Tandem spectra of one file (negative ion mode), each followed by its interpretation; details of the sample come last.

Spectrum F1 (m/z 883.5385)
• 78.959 → 14 O3P-
• 122.926 → 9
• 131.127 → 8
• 152.996 → 11 C3H6O5P-
• 223.001 → 8 C6H8O7P-
• 241.013 → 62 C6H10O8P-
• 255.234 → 61 C16H31O2-
• 281.248 → 33 C18H33O2-
• 283.100 → 9
• 303.234 → 19 C20H31O2-
• 329.248 → 33 C22H33O2-
• 604.069 → 9
• 883.534 → 100 C47H80O13P- (precursor)
-> phosphatidylinositol; PI 38:5; C47H81O13P; [M-H]-.

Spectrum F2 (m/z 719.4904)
• 66.065 → 5
• 78.959 → 6 O3P-
• 95.860 → 6
• 111.081 → 6
• 126.977 → 6
• 155.082 → 7
• 168.043 → 14 C8H8O4-•
• 178.975 → 7 C4H4O6P-
• 227.202 → 61 C14H27O2-
• 229.194 → 7
• 253.217 → 94 C16H29O2-
• 255.233 → 100 C16H31O2-
• 281.249 → 75 C18H33O2-
• 325.717 → 6
• 527.393 → 8
• 562.997 → 7
• 659.514 → 31
• 719.488 → 29 C38H72O10P- (precursor)
-> Likely formula C38H73O10P ([M-H]-, ion C38H72O10P-). Likely class: Glycerophospholipids. Estimated probability 0.95.

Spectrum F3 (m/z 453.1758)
• 51.984 → 6
• 68.995 → 14 CF3-
• 109.932 → 7
• 112.986 → 100 C2F3O2-
• 127.844 → 7
• 198.967 → 7
-> Likely formula C18H28O6 ([M+CF3COO]-, ion C20H28F3O8-). This ion alone may not settle the call. Estimated probability 0.91.

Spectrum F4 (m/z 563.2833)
• 96.960 → 6 HO4S-
• 96.970 → 2
• 238.955 → 1
• 367.818 → 1
• 465.305 → 100 C27H45O4S- loss of H3PO4
• 466.307 → 6
-> C27H48O8PS- fits the precursor and fragments; [M-H]- of C27H49O8PS. Structure not assigned.

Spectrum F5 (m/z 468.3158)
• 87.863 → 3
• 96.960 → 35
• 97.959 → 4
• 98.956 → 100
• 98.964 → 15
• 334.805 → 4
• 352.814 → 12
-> Not annotated.

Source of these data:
Organism: Homo sapiens
Mass spectrometer: Thermo Q Exactive Orbitrap
Preparation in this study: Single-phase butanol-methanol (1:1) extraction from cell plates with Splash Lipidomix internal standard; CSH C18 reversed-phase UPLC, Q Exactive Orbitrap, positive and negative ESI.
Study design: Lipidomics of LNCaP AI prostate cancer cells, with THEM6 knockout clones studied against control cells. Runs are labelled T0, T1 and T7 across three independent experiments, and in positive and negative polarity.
Material: LNCaP AI cells
Method: negative polarity, reversed-phase C18
Strain: LNCaP AI
Extract: butanol-methanol (1:1)
Dataset: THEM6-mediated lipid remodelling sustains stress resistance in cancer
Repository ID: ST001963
